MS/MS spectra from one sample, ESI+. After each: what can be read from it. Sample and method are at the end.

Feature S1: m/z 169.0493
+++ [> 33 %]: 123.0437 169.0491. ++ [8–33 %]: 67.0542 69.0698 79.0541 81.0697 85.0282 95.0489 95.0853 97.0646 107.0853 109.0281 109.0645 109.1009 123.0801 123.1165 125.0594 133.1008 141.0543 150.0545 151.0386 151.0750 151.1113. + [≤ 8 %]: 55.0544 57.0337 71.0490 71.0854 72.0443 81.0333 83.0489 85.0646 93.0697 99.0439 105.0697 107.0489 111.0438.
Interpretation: The ion is C8H9O4+. Estimated probability 1.00. RT = 6 s.
Peaks: 55.0544 = C4H7+ | 57.0337 = C3H5O+ | 67.0542 = C5H7+ | 69.0698 = C5H9+ loss of C3O4 | 71.0490 = C4H7O+ loss of C4H2O3 | 79.0541 = C6H7+ loss of C2H2O4 | 81.0333 = C5H5O+ loss of C3H4O3 | 81.0697 = C6H9+ loss of C2O4 | 83.0489 = C5H7O+ loss of C3H2O3 | 85.0282 = C4H5O2+ loss of C4H4O2 | 85.0646 = C5H9O+ loss of C3O3 | 95.0489 = C6H7O+ loss of C2H2O3 | 97.0646 = C6H9O+ loss of C2O3 | 99.0439 = C5H7O2+ loss of C3H2O2 | 107.0489 = C7H7O+ loss of CH2O3 | 109.0281 = C6H5O2+ loss of C2H4O2 | 111.0438 = C6H7O2+ loss of C2H2O2 | 123.0437 = C7H7O2+ loss of CH2O2 | 125.0594 = C7H9O2+ loss of CO2 | 141.0543 = C7H9O3+ loss of CO | 151.0386 = C8H7O3+ loss of H2O | 169.0491 = C8H9O4+ precursor

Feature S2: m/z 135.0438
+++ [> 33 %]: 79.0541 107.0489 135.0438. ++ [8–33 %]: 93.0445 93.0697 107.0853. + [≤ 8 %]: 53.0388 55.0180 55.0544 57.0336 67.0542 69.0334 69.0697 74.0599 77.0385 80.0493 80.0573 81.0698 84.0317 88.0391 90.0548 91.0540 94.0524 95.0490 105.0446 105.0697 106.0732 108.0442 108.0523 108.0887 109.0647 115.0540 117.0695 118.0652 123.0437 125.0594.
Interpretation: The ion is C8H7O2+. Estimated probability 1.00. RT = 7 s.
Peaks: 53.0388 = C4H5+ loss of C4H2O2 | 55.0180 = C3H3O+ loss of C5H4O | 79.0541 = C6H7+ loss of C2O2 | 91.0540 = C7H7+ loss of CO2 | 107.0489 = C7H7O+ loss of CO | 135.0438 = C8H7O2+ precursor

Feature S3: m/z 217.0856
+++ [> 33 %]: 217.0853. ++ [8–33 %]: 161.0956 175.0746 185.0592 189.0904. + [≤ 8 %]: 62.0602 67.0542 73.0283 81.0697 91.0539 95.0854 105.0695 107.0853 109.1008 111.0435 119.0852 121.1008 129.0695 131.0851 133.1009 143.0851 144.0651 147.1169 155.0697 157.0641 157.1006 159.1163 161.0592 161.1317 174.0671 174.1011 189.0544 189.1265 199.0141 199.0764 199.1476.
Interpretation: The ion is C13H13O3+. Estimated probability 1.00. RT = 11 s.
Peaks: 67.0542 = C5H7+ | 73.0283 = C3H5O2+ | 81.0697 = C6H9+ | 91.0539 = C7H7+ | 105.0695 = C8H9+ | 111.0435 = C6H7O2+ | 119.0852 = C9H11+ loss of C4H2O3 | 129.0695 = C10H9+ loss of C3H4O3 | 131.0851 = C10H11+ loss of C3H2O3 | 133.1009 = C10H13+ loss of C3O3 | 143.0851 = C11H11+ loss of C2H2O3 | 157.0641 = C11H9O+ loss of C2H4O2 | 161.0592 = C10H9O2+ loss of C3H4O | 161.0956 = C11H13O+ loss of C2O2 | 174.0671 = C11H10O2+• | 175.0746 = C11H11O2+ loss of C2H2O | 185.0592 = C12H9O2+ loss of CH4O | 189.0544 = C11H9O3+ loss of C2H4 | 189.0904 = C12H13O2+ loss of CO | 217.0853 = C13H13O3+ precursor

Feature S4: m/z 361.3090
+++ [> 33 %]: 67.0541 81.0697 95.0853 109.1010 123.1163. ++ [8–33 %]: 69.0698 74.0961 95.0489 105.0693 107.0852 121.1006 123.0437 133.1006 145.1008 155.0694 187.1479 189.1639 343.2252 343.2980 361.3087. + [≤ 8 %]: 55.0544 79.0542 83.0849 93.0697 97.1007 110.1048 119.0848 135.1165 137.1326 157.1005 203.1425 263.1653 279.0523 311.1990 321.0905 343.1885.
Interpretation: The ion is C24H41O2+. Estimated probability 1.00. RT = 182 s.
Peaks: 55.0544 = C4H7+ | 67.0541 = C5H7+ | 69.0698 = C5H9+ | 79.0542 = C6H7+ | 81.0697 = C6H9+ | 83.0849 = C6H11+ | 93.0697 = C7H9+ | 95.0489 = C6H7O+ | 95.0853 = C7H11+ | 97.1007 = C7H13+ | 105.0693 = C8H9+ | 107.0852 = C8H11+ | 109.1010 = C8H13+ | 119.0848 = C9H11+ | 121.1006 = C9H13+ | 123.0437 = C7H7O2+ | 123.1163 = C9H15+ | 133.1006 = C10H13+ | 135.1165 = C10H15+ | 137.1326 = C10H17+ | 145.1008 = C11H13+ | 157.1005 = C12H13+ | 187.1479 = C14H19+ | 189.1639 = C14H21+ | 203.1425 = C14H19O+ | 343.2980 = C24H39O+ loss of H2O | 361.3087 = C24H41O2+ precursor

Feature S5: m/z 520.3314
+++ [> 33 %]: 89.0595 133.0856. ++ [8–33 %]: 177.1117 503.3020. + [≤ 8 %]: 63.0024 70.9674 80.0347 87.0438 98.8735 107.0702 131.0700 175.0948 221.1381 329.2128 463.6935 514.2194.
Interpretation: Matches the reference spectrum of undecaethylene glycol. Formula C22H46O12, ion [M+NH4]+, structure OCCOCCOCCOCCOCCOCCOCCOCCOCCOCCOCCO. Class: Organic oxygen compounds > Organooxygen compounds. RT = 188 s.
Peaks: 87.0438 = C4H7O2+ | 89.0595 = C4H9O2+ | 131.0700 = C6H11O3+ | 133.0856 = C6H13O3+ | 177.1117 = C8H17O4+ | 221.1381 = C10H21O5+

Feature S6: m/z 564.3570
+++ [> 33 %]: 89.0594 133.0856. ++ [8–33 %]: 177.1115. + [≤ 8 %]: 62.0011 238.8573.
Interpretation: dodecaethylene glycol, OCCOCCOCCOCCOCCOCCOCCOCCOCCOCCOCCOCCO; C24H50O13, [M+NH4]+. No standard was run. Class: Organooxygen compounds. Estimated probability 0.96. RT = 195 s.
Peaks: 89.0594 = C4H9O2+ | 133.0856 = C6H13O3+ | 177.1115 = C8H17O4+
Possible structures for C24H50O13 [M+NH4]+ (probability): dodecaethylene glycol, OCCOCCOCCOCCOCCOCCOCCOCCOCCOCCOCCOCCO, p=0.96 | other, p=0.04

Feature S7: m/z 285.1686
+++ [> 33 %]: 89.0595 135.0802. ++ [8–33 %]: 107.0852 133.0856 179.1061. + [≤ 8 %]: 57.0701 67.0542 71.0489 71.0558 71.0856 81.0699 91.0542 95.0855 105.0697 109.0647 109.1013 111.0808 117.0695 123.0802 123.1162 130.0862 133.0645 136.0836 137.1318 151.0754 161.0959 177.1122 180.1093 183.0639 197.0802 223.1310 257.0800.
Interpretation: Likely formula C15H24O5 ([M+H]+, ion C15H25O5+). Class: Phenol ethers. Estimated probability 0.99. RT = 263 s.
Peaks: 57.0701 = C4H9+ | 89.0595 = C4H9O2+ | 91.0542 = C7H7+ | 107.0852 = C8H11+ | 109.0647 = C7H9O+ | 117.0695 = C9H9+ | 133.0856 = C6H13O3+ | 135.0802 = C9H11O+ | 179.1061 = C11H15O2+
Possible structures for C15H24O5 [M+H]+ (probability): CC1=CC2OCCOCCOCCOCCOC2C=C1, p=0.14 | 2-[2-[2-[2-(3-methylphenoxy)ethoxy]ethoxy]ethoxy]ethanol, Cc1cccc(OCCOCCOCCOCCO)c1, p=0.11 | 2-[2-[2-[2-(4-methylphenoxy)ethoxy]ethoxy]ethoxy]ethanol, Cc1ccc(OCCOCCOCCOCCO)cc1, p=0.11 | other, p=0.64

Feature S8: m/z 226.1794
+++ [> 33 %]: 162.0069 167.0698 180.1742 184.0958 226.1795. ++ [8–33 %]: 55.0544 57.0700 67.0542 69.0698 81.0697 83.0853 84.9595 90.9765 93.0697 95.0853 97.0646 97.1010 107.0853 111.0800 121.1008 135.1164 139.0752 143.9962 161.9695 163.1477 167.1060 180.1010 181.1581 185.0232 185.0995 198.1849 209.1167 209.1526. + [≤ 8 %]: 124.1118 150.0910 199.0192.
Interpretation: The ion is C13H24NO2+. Estimated probability 1.00. RT = 273 s.
Peaks: 55.0544 = C4H7+ | 57.0700 = C4H9+ | 67.0542 = C5H7+ | 69.0698 = C5H9+ | 81.0697 = C6H9+ | 83.0853 = C6H11+ | 93.0697 = C7H9+ | 95.0853 = C7H11+ | 97.0646 = C6H9O+ | 97.1010 = C7H13+ | 107.0853 = C8H11+ | 111.0800 = C7H11O+ | 121.1008 = C9H13+ | 124.1118 = C8H14N+ | 135.1164 = C10H15+ loss of C3H9NO2 | 139.0752 = C8H11O2+ loss of C5H13N | 163.1477 = C12H19+ loss of CH5NO2 | 167.1060 = C10H15O2+ loss of C3H9N | 180.1742 = C12H22N+ loss of CH2O2 | 181.1581 = C12H21O+ loss of CH3NO | 198.1849 = C12H24NO+ loss of CO | 209.1526 = C13H21O2+ loss of NH3 | 226.1795 = C13H24NO2+ precursor

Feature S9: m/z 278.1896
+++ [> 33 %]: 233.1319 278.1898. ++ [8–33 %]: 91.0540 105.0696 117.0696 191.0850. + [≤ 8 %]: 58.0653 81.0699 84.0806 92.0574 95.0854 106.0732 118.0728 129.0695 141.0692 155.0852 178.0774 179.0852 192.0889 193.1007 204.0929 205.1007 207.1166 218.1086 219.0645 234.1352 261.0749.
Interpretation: Neutral formula C20H23N ([M+H]+); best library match Amitriptyline, SMILES CN(C)CCC=C1c2ccccc2CCc2ccccc21. (Benzenoids / Dibenzocycloheptenes). RT = 278 s.
Peaks: 58.0653 = C3H8N+ dimethyliminium | 84.0806 = C5H10N+ | 91.0540 = C7H7+ benzyl/tropylium | 105.0696 = C8H9+ | 117.0696 = C9H9+ | 129.0695 = C10H9+ | 141.0692 = C11H9+ | 155.0852 = C12H11+ | 179.0852 = C14H11+ loss of C6H13N | 191.0850 = C15H11+ loss of C5H13N | 193.1007 = C15H13+ loss of C5H11N | 205.1007 = C16H13+ loss of C4H11N | 207.1166 = C16H15+ loss of C4H9N | 218.1086 = C17H14+• | 233.1319 = C18H17+ loss of C2H7N | 278.1898 = C20H24N+ precursor

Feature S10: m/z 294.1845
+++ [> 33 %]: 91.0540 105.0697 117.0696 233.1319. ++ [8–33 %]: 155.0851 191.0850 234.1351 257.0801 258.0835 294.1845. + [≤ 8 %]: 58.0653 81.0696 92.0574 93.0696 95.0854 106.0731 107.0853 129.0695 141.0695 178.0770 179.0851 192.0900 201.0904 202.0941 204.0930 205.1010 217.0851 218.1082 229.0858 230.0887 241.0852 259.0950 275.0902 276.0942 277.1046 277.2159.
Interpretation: The ion is C20H24NO+. Class: Dibenzocycloheptenes. Estimated probability 1.00. RT = 285 s.
Peaks: 91.0540 = C7H7+ | 105.0697 = C8H9+ | 117.0696 = C9H9+ | 155.0851 = C12H11+ | 191.0850 = C15H11+ | 205.1010 = C16H13+ loss of C4H11NO | 233.1319 = C18H17+ loss of C2H7NO | 294.1845 = C20H24NO+ precursor

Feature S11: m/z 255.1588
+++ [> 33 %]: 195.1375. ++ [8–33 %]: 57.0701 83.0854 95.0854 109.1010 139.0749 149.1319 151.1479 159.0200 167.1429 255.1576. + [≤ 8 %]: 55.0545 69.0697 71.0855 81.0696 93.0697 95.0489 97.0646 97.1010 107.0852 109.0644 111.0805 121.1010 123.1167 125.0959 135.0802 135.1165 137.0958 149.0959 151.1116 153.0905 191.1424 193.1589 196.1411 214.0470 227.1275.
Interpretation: The ion is C14H23O4+. Estimated probability 0.99. RT = 300 s.
Peaks: 57.0701 = C4H9+ | 69.0697 = C5H9+ | 81.0696 = C6H9+ | 83.0854 = C6H11+ | 95.0854 = C7H11+ | 97.0646 = C6H9O+ | 107.0852 = C8H11+ | 109.1010 = C8H13+ | 111.0805 = C7H11O+ | 121.1010 = C9H13+ | 123.1167 = C9H15+ | 125.0959 = C8H13O+ | 135.0802 = C9H11O+ | 135.1165 = C10H15+ | 137.0958 = C9H13O+ | 139.0749 = C8H11O2+ | 149.1319 = C11H17+ | 151.1479 = C11H19+ | 167.1429 = C11H19O+ loss of C3H4O3 | 191.1424 = C13H19O+ loss of CH2O2 + H2O | 195.1375 = C12H19O2+ loss of C2H4O2 | 227.1275 = C12H19O4+ loss of C2H4 | 255.1576 = C14H23O4+ precursor

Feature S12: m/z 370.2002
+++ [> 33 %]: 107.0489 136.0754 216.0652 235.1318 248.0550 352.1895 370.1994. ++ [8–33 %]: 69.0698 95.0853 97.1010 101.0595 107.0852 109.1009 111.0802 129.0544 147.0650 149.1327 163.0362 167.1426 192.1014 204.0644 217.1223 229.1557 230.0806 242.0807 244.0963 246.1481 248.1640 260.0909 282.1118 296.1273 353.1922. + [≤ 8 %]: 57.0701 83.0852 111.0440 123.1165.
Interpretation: The ion is C22H28NO4+. Estimated probability 1.00. RT = 365 s.
Peaks: 57.0701 = C4H9+ | 69.0698 = C5H9+ | 83.0852 = C6H11+ | 95.0853 = C7H11+ | 97.1010 = C7H13+ | 101.0595 = C5H9O2+ | 107.0489 = C7H7O+ | 107.0852 = C8H11+ | 109.1009 = C8H13+ | 111.0440 = C6H7O2+ | 111.0802 = C7H11O+ | 123.1165 = C9H15+ | 129.0544 = C6H9O3+ | 136.0754 = C8H10NO+ | 147.0650 = C6H11O4+ | 149.1327 = C11H17+ | 167.1426 = C11H19O+ | 192.1014 = C11H14NO2+ | 204.0644 = C11H10NO3+ | 216.0652 = C12H10NO3+ | 217.1223 = C14H17O2+ | 230.0806 = C13H12NO3+ | 235.1318 = C14H19O3+ | 242.0807 = C14H12NO3+ | 244.0963 = C14H14NO3+ | 246.1481 = C15H20NO2+ | 248.1640 = C15H22NO2+ | 260.0909 = C14H14NO4+ | 282.1118 = C17H16NO3+ loss of C5H12O | 296.1273 = C18H18NO3+ loss of C4H10O | 352.1895 = C22H26NO3+ loss of H2O | 370.1994 = C22H28NO4+ precursor

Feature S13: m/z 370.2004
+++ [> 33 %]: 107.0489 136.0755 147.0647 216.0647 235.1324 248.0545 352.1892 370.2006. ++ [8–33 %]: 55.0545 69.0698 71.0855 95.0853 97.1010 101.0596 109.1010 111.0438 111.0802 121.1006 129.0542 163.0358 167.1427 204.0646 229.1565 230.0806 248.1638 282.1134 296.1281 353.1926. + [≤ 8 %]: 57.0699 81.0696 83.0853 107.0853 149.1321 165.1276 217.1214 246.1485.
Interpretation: The ion is C22H28NO4+. Estimated probability 0.99. RT = 399 s.
Peaks: 55.0545 = C4H7+ | 57.0699 = C4H9+ | 69.0698 = C5H9+ | 71.0855 = C5H11+ | 81.0696 = C6H9+ | 83.0853 = C6H11+ | 95.0853 = C7H11+ | 97.1010 = C7H13+ | 101.0596 = C5H9O2+ | 107.0489 = C7H7O+ | 107.0853 = C8H11+ | 109.1010 = C8H13+ | 111.0438 = C6H7O2+ | 111.0802 = C7H11O+ | 121.1006 = C9H13+ | 129.0542 = C6H9O3+ | 136.0755 = C8H10NO+ | 147.0647 = C6H11O4+ | 149.1321 = C11H17+ | 165.1276 = C11H17O+ | 167.1427 = C11H19O+ | 204.0646 = C11H10NO3+ | 216.0647 = C12H10NO3+ | 217.1214 = C14H17O2+ | 230.0806 = C13H12NO3+ | 235.1324 = C14H19O3+ | 246.1485 = C15H20NO2+ | 248.1638 = C15H22NO2+ | 296.1281 = C18H18NO3+ loss of C4H10O | 352.1892 = C22H26NO3+ loss of H2O | 370.2006 = C22H28NO4+ precursor

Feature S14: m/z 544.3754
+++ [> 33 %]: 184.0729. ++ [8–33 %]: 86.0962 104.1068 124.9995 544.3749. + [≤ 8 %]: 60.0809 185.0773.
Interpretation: The ion is C29H55NO6P+. Estimated probability 0.97. RT = 399 s.
Peaks: 60.0809 = C3H10N+ | 86.0962 = C5H12N+ | 104.1068 = C5H14NO+ | 124.9995 = C2H6O4P+ | 184.0729 = C5H15NO4P+ | 544.3749 = C29H55NO6P+ precursor
Possible structures for C29H55NO6P [M]+ (probability): CC1CC=CCCC=CCCCCCCCCCCCCC(OP(=O)(O)OCC[N+](C)(C)C)CC(=O)O1, p=0.11 | other, p=0.89

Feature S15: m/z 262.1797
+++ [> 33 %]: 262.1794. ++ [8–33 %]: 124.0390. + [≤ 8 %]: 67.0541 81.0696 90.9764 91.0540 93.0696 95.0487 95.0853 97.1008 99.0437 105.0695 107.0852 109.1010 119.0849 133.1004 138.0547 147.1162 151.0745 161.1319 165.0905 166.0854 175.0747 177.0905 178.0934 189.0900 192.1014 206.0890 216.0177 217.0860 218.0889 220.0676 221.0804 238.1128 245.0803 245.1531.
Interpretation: The ion is C16H24NO2+. Estimated probability 0.94. RT = 440 s.
Peaks: 67.0541 = C5H7+ | 81.0696 = C6H9+ | 91.0540 = C7H7+ | 93.0696 = C7H9+ | 95.0487 = C6H7O+ | 95.0853 = C7H11+ | 97.1008 = C7H13+ | 99.0437 = C5H7O2+ | 105.0695 = C8H9+ | 107.0852 = C8H11+ | 109.1010 = C8H13+ | 119.0849 = C9H11+ | 124.0390 = C6H6NO2+ | 133.1004 = C10H13+ | 138.0547 = C7H8NO2+ | 147.1162 = C11H15+ | 151.0745 = C9H11O2+ | 161.1319 = C12H17+ | 165.0905 = C10H13O2+ loss of C6H11N | 166.0854 = C9H12NO2+ loss of C7H12 | 175.0747 = C11H11O2+ loss of C5H13N | 177.0905 = C11H13O2+ loss of C5H11N | 189.0900 = C12H13O2+ loss of C4H11N | 192.1014 = C11H14NO2+ loss of C5H10 | 245.1531 = C16H21O2+ loss of NH3 | 262.1794 = C16H24NO2+ precursor

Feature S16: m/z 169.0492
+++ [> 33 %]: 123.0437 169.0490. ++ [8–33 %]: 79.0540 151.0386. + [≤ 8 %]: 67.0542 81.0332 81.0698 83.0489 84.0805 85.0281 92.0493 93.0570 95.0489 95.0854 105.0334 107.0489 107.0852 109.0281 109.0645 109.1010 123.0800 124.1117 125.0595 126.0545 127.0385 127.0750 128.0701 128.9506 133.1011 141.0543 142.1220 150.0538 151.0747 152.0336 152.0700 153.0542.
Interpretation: Level 3: related to the [M+H]+ ion of 2-(hydroxymethyl)benzoic acid, O=C(O)c1ccccc1CO, with +O (+15.9949 Da). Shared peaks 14, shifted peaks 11. That gives C8H8O4 ([M+H]+). Treat the relationship as a lead only. RT = 487 s.
Peaks: 67.0542 = C5H7+ | 79.0540 = C6H7+ loss of C2H2O4 | 81.0332 = C5H5O+ loss of C3H4O3 | 81.0698 = C6H9+ loss of C2O4 | 83.0489 = C5H7O+ loss of C3H2O3 | 85.0281 = C4H5O2+ loss of C4H4O2 | 95.0489 = C6H7O+ loss of C2H2O3 | 107.0489 = C7H7O+ loss of CH2O3 | 109.0281 = C6H5O2+ loss of C2H4O2 | 123.0437 = C7H7O2+ loss of CH2O2 | 125.0595 = C7H9O2+ loss of CO2 | 127.0385 = C6H7O3+ loss of C2H2O | 141.0543 = C7H9O3+ loss of CO | 151.0386 = C8H7O3+ loss of H2O | 169.0490 = C8H9O4+ precursor

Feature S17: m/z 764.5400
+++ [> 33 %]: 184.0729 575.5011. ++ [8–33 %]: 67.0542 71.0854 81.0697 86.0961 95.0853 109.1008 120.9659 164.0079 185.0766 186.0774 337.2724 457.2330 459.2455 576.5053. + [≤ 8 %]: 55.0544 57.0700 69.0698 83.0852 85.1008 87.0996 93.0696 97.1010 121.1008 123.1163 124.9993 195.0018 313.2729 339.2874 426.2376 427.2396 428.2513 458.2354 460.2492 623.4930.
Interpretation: The ion is best explained as C40H79NO10P+. RT = 546 s.
Peaks: 57.0700 = C4H9+ | 67.0542 = C5H7+ | 69.0698 = C5H9+ | 71.0854 = C5H11+ | 81.0697 = C6H9+ | 83.0852 = C6H11+ | 85.1008 = C6H13+ | 86.0961 = C5H12N+ | 95.0853 = C7H11+ | 109.1008 = C8H13+ | 184.0729 = C5H15NO4P+ | 313.2729 = C19H37O3+ | 337.2724 = C21H37O3+ | 339.2874 = C21H39O3+ | 575.5011 = C37H67O4+

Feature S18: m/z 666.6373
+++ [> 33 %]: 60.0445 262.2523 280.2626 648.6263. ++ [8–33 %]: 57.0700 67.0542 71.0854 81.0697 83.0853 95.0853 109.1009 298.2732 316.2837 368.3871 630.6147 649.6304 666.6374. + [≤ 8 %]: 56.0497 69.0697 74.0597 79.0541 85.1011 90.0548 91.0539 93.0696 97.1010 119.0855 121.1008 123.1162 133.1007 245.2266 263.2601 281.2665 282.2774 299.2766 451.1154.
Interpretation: The ion is C42H84NO4+. Class: Sphingolipids. Estimated probability 1.00. RT = 553 s.
Peaks: 57.0700 = C4H9+ | 60.0445 = C2H6NO+ | 67.0542 = C5H7+ | 69.0697 = C5H9+ | 71.0854 = C5H11+ | 74.0597 = C3H8NO+ | 79.0541 = C6H7+ | 81.0697 = C6H9+ | 83.0853 = C6H11+ | 85.1011 = C6H13+ | 91.0539 = C7H7+ | 95.0853 = C7H11+ | 97.1010 = C7H13+ | 109.1009 = C8H13+ | 119.0855 = C9H11+ | 121.1008 = C9H13+ | 133.1007 = C10H13+ | 262.2523 = C18H32N+ | 280.2626 = C18H34NO+ | 282.2774 = C18H36NO+ | 298.2732 = C18H36NO2+ | 316.2837 = C18H38NO3+ | 368.3871 = C24H50NO+ | 630.6147 = C42H80NO2+ loss of 2 H2O | 648.6263 = C42H82NO3+ loss of H2O | 666.6374 = C42H84NO4+ precursor

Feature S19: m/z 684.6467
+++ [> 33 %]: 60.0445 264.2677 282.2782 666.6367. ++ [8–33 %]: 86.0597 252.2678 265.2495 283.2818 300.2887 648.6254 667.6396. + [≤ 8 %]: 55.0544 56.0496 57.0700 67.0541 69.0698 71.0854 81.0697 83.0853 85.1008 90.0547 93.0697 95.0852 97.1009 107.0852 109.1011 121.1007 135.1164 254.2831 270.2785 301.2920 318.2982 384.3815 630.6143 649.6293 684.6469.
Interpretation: Likely formula C42H85NO5 ([M+H]+, ion C42H86NO5+). Class: Sphingolipids. Estimated probability 0.99. RT = 570 s.
Peaks: 56.0496 = C3H6N+ | 57.0700 = C4H9+ | 60.0445 = C2H6NO+ | 67.0541 = C5H7+ | 69.0698 = C5H9+ | 71.0854 = C5H11+ | 81.0697 = C6H9+ | 83.0853 = C6H11+ | 86.0597 = C4H8NO+ | 90.0547 = C3H8NO2+ | 95.0852 = C7H11+ | 97.1009 = C7H13+ | 109.1011 = C8H13+ | 121.1007 = C9H13+ | 252.2678 = C17H34N+ | 264.2677 = C18H34N+ | 270.2785 = C17H36NO+ | 282.2782 = C18H36NO+ | 300.2887 = C18H38NO2+ | 318.2982 = C18H40NO3+ | 384.3815 = C24H50NO2+ | 630.6143 = C42H80NO2+ loss of 3 H2O | 648.6254 = C42H82NO3+ loss of 2 H2O | 666.6367 = C42H84NO4+ loss of H2O | 684.6469 = C42H86NO5+ precursor

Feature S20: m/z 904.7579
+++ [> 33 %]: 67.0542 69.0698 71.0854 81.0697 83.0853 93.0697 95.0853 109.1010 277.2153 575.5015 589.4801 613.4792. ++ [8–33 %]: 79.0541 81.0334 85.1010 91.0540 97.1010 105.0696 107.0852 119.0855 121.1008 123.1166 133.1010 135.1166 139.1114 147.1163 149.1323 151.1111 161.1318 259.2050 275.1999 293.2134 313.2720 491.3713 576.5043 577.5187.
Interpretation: The ion is C55H102NO8+. Estimated probability 0.96. RT = 721 s.
Peaks: 67.0542 = C5H7+ | 69.0698 = C5H9+ | 71.0854 = C5H11+ | 79.0541 = C6H7+ | 81.0334 = C5H5O+ | 81.0697 = C6H9+ | 83.0853 = C6H11+ | 85.1010 = C6H13+ | 91.0540 = C7H7+ | 93.0697 = C7H9+ | 95.0853 = C7H11+ | 97.1010 = C7H13+ | 105.0696 = C8H9+ | 107.0852 = C8H11+ | 109.1010 = C8H13+ | 119.0855 = C9H11+ | 121.1008 = C9H13+ | 123.1166 = C9H15+ | 133.1010 = C10H13+ | 135.1166 = C10H15+ | 139.1114 = C9H15O+ | 147.1163 = C11H15+ | 149.1323 = C11H17+ | 151.1111 = C10H15O+ | 161.1318 = C12H17+ | 259.2050 = C18H27O+ | 275.1999 = C18H27O2+ | 277.2153 = C18H29O2+ | 293.2134 = C21H27N+• | 313.2720 = C19H37O3+ | 491.3713 = C30H51O5+ | 575.5015 = C37H67O4+ | 577.5187 = C37H69O4+ | 589.4801 = C37H65O5+

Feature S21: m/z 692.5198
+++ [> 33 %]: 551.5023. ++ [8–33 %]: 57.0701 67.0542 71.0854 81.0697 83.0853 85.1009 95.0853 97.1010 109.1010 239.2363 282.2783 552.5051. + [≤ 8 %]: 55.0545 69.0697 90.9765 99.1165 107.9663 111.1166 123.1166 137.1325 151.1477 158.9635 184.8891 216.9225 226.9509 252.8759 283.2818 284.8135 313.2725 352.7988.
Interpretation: phosphatidylethanolamine; PE 32:0; C37H74NO8P; [M+H]+. Only the total of carbons and double bonds is known. RT = 724 s.
Peaks: 57.0701 = C4H9+ | 67.0542 = C5H7+ | 69.0697 = C5H9+ | 71.0854 = C5H11+ | 81.0697 = C6H9+ | 83.0853 = C6H11+ | 85.1009 = C6H13+ | 95.0853 = C7H11+ | 97.1010 = C7H13+ | 109.1010 = C8H13+ | 123.1166 = C9H15+ | 239.2363 = C16H31O+ | 282.2783 = C18H36NO+ | 313.2725 = C19H37O3+ | 551.5023 = C35H67O4+

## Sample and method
Acquired on: Q Exactive
Sample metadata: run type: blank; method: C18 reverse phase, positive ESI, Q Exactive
Data set: Chemical and Genetic Fungal Diversity
Repository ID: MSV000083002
